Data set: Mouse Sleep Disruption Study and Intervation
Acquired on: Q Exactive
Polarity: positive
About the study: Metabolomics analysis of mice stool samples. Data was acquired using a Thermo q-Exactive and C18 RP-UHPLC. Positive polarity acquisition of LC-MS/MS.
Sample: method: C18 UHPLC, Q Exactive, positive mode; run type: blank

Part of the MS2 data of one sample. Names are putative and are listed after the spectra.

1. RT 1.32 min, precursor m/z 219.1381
82.9446	24
119.0487	36
121.0650	27
135.0440	25
136.9310	21
149.0585	27
154.9419	35
159.0805	21
163.0757	185	C10H11O2+ (loss of C4H8)
164.0834	241	C10H12O2+•
172.9518	98
176.9715	22
177.0910	999	C11H13O2+ (loss of C3H6)
178.0944	169
190.9628	29
191.1061	83	C12H15O2+ (loss of C2H4)
197.0119	98
219.1383	486	C14H19O2+ (precursor)
2. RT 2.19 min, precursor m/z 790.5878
99.0802	29
101.0961	57	C6H13O+
115.0753	136	C6H11O2+
117.0909	999	C6H13O2+
118.0944	60
175.1328	400	C9H19O3+
176.1362	27
233.1741	150	C12H25O4+
291.2150	26
447.3475	104
448.3527	21
3. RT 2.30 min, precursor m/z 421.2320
80.9478	24
90.9765	59
127.0377	14
146.9816	390	C2H5NaO4P+
184.8887	27
194.9462	19
203.0444	24	C6H13NaO4P+
221.0546	129	C6H15NaO5P+
321.1434	335	C12H27NaO6P+
322.1471	60
421.2325	999	C18H39NaO7P+ (precursor)
4. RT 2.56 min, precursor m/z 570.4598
85.1012	173	C6H13+
87.0440	48	C4H7O2+
89.0597	999	C4H9O2+
90.0630	23
90.9767	40
117.0910	40
133.0858	700	C6H13O3+
134.0888	27
177.1120	221	C8H17O4+
183.2112	24
184.8891	24
221.1384	48	C10H21O5+
371.1608	23
371.2268	168	C16H35O9+
447.3433	40
553.4293	47	C29H61O9+ (loss of NH3)
5. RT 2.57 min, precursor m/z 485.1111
80.9479	60
85.1012	63	C6H13+
89.0597	365
90.0627	42
90.9764	52
133.0858	214
135.0900	43
184.8888	174
279.7172	34
284.8141	63
285.1804	50
439.8424	173
485.1122	999	C23H21F3N2NaO3S+ (precursor)
6. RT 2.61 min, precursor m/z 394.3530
85.1013	133	C6H13+
89.0597	999
90.0629	45
90.9766	28
97.1013	23
107.0702	85	C4H11O3+
133.0858	514
134.0888	36
140.0705	24
151.0966	75	C6H15O4+
177.1119	112
184.8890	29
195.1225	769	C8H19O5+
196.1259	61
284.8145	20
377.3260	225	C21H45O5+ (loss of NH3)
378.3293	65
7. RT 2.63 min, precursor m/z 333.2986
80.9478	54
85.1011	286	C6H13+
89.0597	999
91.0542	916	C7H7+
92.0576	71
105.0337	84
133.0857	250
149.0597	864
151.0965	392	C6H15O4+
162.9070	51
184.8884	58
240.2679	530
241.2719	93
247.2943	54
286.8593	181
286.8864	50
291.8646	307
309.8769	103
8. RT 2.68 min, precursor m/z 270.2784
88.0757	13	C4H10NO+
102.0912	27	C5H12NO+
116.1067	10	C6H14NO+
124.0865	6
136.8984	6
148.0867	7
158.1541	109	C9H20NO+
159.1577	7
184.8885	24
189.1144	7
225.1097	7
228.2323	11	C14H30NO+ (loss of C3H6)
270.2787	999	C17H36NO+ (precursor)
9. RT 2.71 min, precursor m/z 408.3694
83.0855	28
85.1012	155	C6H13+
89.0597	999
90.0631	40
90.9766	50
100.0755	95
107.0704	78	C4H11O3+
133.0858	502
151.0966	78	C6H15O4+
156.1383	732	C9H18NO+
172.1153	35
177.1119	107
195.1225	715	C8H19O5+
196.1260	54
391.3417	235	C22H47O5+ (loss of NH3)
392.3445	65

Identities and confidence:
1 (219.1381): Composition C14H19O2+; not identified further. Confidence 0.99.
Chance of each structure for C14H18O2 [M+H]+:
0.23 2,2,7,7-tetramethyl-3,6-dihydrofuro[3,2-g][1]benzofuran, CC1(C)Cc2ccc3c(c2O1)OC(C)(C)C3
0.17 2,2-dimethyl-7-(2-methylprop-2-enoxy)-3H-1-benzofuran, C=C(C)COc1cccc2c1OC(C)(C)C2
0.60 other
2 (790.5878): Likely formula C39H80O14 ([M+NH4]+, ion C39H84NO14+). Class: Organooxygen compounds.
Chance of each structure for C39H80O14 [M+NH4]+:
0.61 CC(O)COC(C)COC(C)COC(C)COC(C)COC(C)COC(C)COC(C)COC(C)COC(C)COC(C)COC(C)COC(C)CO
0.39 other
3 (421.2320): Likely formula C18H39O7P ([M+Na]+, ion C18H39NaO7P+). Class: Organic phosphoric acids and derivatives.
Chance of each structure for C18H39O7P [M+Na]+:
0.17 Tri(butoxyethyl)phosphate, CCCCOCCOP(=O)(OCCOCCCC)OCCOCCCC
0.83 other
4 (570.4598): Likely formula C29H60O9 ([M+NH4]+, ion C29H64NO9+). Class: Organooxygen compounds. Confidence 0.95.
Chance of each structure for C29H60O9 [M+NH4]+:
0.26 CCCCCCCCCCCC(C)OCCOCCOCCOCCOCCOCCOCCOCCO
0.14 CCCCCCCCCCCCCOCCOCCOCCOCCOCCOCCOCCOCCO
0.04 CCCCCCCCCCC(CC)OCCOCCOCCOCCOCCOCCOCCOCCO (in silico)
0.03 CCCCCCC(CCCCCC)OCCOCCOCCOCCOCCOCCOCCOCCO (in silico)
0.53 other
5 (485.1111): Composition C23H21F3N2NaO3S+; not identified further. This ion alone may not settle the call. Confidence 0.97.
6 (394.3530): Likely formula C21H44O5 ([M+NH4]+, ion C21H48NO5+). Class: Organooxygen compounds. Confidence 0.97.
Chance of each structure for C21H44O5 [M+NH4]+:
0.30 2-[2-[2-(2-tridecoxyethoxy)ethoxy]ethoxy]ethanol, CCCCCCCCCCCCCOCCOCCOCCOCCO
0.05 2-[2-[2-[2-(11-methyldodecoxy)ethoxy]ethoxy]ethoxy]ethanol, CC(C)CCCCCCCCCCOCCOCCOCCOCCO
0.65 other
7 (333.2986): Likely formula C19H40O4 ([M+H]+, ion C19H41O4+). Class: Organooxygen compounds.
Chance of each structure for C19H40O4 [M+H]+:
0.50 2-[2-(2-tridecoxyethoxy)ethoxy]ethanol, CCCCCCCCCCCCCOCCOCCOCCO
0.05 2-[2-[2-(11-methyldodecoxy)ethoxy]ethoxy]ethanol, CC(C)CCCCCCCCCCOCCOCCOCCO
0.45 other
8 (270.2784): Likely formula C17H35NO ([M+H]+, ion C17H36NO+).
Chance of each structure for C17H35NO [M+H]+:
0.14 N-octylnonanamide, CCCCCCCCNC(=O)CCCCCCCC
0.09 N-(2-ethylhexyl)-3,5,5-trimethylhexanamide, CCCCC(CC)CNC(=O)CC(C)CC(C)(C)C
0.06 7-methyl-N-octyloctanamide, CCCCCCCCNC(=O)CCCCCC(C)C
0.71 other
9 (408.3694): Composition C22H50NO5+; not identified further. Class: Organooxygen compounds.
